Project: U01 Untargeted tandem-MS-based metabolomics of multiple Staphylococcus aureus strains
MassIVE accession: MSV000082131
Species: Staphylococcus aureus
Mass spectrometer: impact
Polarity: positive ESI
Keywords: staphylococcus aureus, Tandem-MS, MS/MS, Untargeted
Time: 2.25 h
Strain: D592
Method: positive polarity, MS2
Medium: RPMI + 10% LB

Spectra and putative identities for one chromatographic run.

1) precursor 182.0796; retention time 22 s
91.0550 100 C7H7+ benzyl/tropylium
92.0591 10
95.0503 51
96.0511 7
107.0487 28 C7H7O+ hydroxybenzyl
109.0577 5
118.0638 12
119.0494 96 C8H7O+
120.0526 8
123.0437 61 C7H7O2+
124.0458 4
136.0746 60 C8H10NO+ tyrosine immonium
137.0790 9
147.0439 7
What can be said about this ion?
[M+H]+ of Tyrosine (C9H11NO3); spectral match. NC(Cc1ccc(O)cc1)C(=O)O

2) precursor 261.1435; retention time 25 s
84.0441 26 C4H6NO+
84.0803 5 C5H10N+
86.0948 100 C5H12N+
87.0997 6
98.0590 8 C5H8NO+
102.0542 18 C4H8NO2+
110.0702 6
127.0812 6
129.1017 14 C6H13N2O+
130.0489 33 C5H8NO3+
130.0846 29 C6H12NO2+
132.0996 70
139.0832 9
147.1095 21
148.0600 14 C5H10NO4+
157.1315 13 C8H17N2O+
175.1018 4
195.1120 10 C10H15N2O2+
226.1537 5
244.1664 38
245.1776 4
Annotation?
Likely formula C11H20N2O5 ([M+H]+, ion C11H21N2O5+).
Structure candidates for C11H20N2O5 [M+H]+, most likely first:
  10% Glu-Leu, CC(C)CC(NC(=O)C(N)CCC(=O)O)C(=O)O
  9% gamma-Glu-Ile, CCC(C)C(NC(=O)CCC(N)C(=O)O)C(=O)O
  8% 2-[[(4S)-4-amino-4-carboxybutanoyl]amino]hexanoic acid, CCCCC(NC(=O)CCC(N)C(=O)O)C(=O)O
  6% gamma-Glutamylleucine, CC(C)CC(NC(=O)CCC(N)C(=O)O)C(=O)O
  67% none of these

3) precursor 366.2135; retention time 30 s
110.0703 100 C5H8N3+
111.0738 5
138.0632 5
156.0746 11 C6H10N3O2+
166.0598 51 C7H8N3O2+
178.1324 33 C10H16N3+
179.1360 6
190.1325 11 C11H16N3+
223.1542 28 C11H19N4O+
234.1230 50 C12H16N3O2+
235.1183 41 C11H15N4O2+
236.1203 4
251.1497 46 C12H19N4O2+
252.1534 6
253.1287 12 C11H17N4O3+
Annotation?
Likely formula C17H27N5O4 ([M+H]+, ion C17H28N5O4+).
Structure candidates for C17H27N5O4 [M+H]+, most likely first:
  47% CC(C)CC(N)C(=O)NC(Cc1cnc[nH]1)C(=O)N1CCCC1C(=O)O
  11% CCC(C)C(N)C(=O)NC(Cc1cnc[nH]1)C(=O)N1CCCC1C(=O)O
  42% none of these

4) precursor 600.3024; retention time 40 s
84.0827 9
129.1005 46
136.0616 17 C5H6N5+
148.0533 11
203.0602 16
214.1141 12
222.1179 16 C6H16N5O4+
228.0443 21
240.1311 100
241.1326 12
242.1814 12
244.0828 12 C11H10N5O2+
245.0725 30 C4H13N4O8+
262.0983 57
263.0999 10
292.1248 8 C9H18N5O6+
309.1521 9
311.1974 19
321.1841 71
322.1801 9
322.1944 9
337.1510 12 C15H21N4O5+
339.1985 91
340.2053 16
351.1618 21
354.1688 8 C10H24N7O7+
361.1677 16
408.2187 15
436.2130 21
453.2454 26
454.2207 20
471.2563 13
484.2014 9 C20H30N5O9+
555.2779 12 C24H39N6O9+
565.2410 9
583.2677 21 C25H39N6O10+
Best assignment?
Likely formula C25H41N7O10 ([M+H]+, ion C25H42N7O10+).
Structure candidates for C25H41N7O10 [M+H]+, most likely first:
  15% CC(C)C(NC(=O)C(CCCCN)NC(=O)C1CCC(=O)N1)C(=O)NC(CC(N)=O)C(=O)NC(CCC(=O)O)C(=O)O (in silico)
  85% none of these

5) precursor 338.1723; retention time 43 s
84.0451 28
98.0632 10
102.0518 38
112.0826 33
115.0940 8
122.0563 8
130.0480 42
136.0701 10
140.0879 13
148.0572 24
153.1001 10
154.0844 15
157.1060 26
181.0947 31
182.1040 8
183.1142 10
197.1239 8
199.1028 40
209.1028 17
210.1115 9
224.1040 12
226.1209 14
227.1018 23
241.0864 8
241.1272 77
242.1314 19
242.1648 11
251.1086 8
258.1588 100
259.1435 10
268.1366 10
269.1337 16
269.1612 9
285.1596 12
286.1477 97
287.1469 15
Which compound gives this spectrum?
No confident match or formula.

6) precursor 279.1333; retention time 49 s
91.0571 33
107.0506 6
114.0568 5
116.0687 27 C5H10NO2+
117.0758 4
118.0682 8
119.0493 36 C8H7O+
120.0560 5
129.0951 5
129.1113 5
136.0733 100
137.0753 14
147.0443 5 C9H7O2+
220.0961 4 C12H14NO3+
What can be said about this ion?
tyrosyl-proline, NC(Cc1ccc(O)cc1)C(=O)N1CCCC1C(=O)O or a close isomer (C14H18N2O4, [M+H]+).
Structure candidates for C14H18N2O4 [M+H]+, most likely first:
  91% tyrosyl-proline, NC(Cc1ccc(O)cc1)C(=O)N1CCCC1C(=O)O
  9% none of these

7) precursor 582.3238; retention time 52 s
84.0801 8 C5H10N+
129.1023 100 C6H13N2O+
130.1061 7
212.1022 6 C9H14N3O3+
215.1384 60 C10H19N2O3+
216.1436 8
240.1364 24 C16H18NO+
343.2357 9 C21H31N2O2+
351.1675 8 C16H23N4O5+
368.1917 6 C16H26N5O5+
465.2488 8
582.3195 54 precursor
Annotation?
Likely formula C26H43N7O8 ([M+H]+, ion C26H44N7O8+).

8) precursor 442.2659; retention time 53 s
86.0962 4 C5H12N+
133.0585 7
185.1607 12
213.0846 27
230.1108 100 C9H16N3O4+
231.1103 8
What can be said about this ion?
Likely formula C20H35N5O6 ([M+H]+, ion C20H36N5O6+).
Structure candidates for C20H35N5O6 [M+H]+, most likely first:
  10% CCC(C)C(N)C(=O)NC(C(=O)N1CCCC1C(=O)NC(CC(N)=O)C(=O)O)C(C)C (in silico)
  7% CC(C)CC(N)C(=O)NC(C(=O)N1CCCC1C(=O)NC(CC(N)=O)C(=O)O)C(C)C (in silico)
  83% none of these
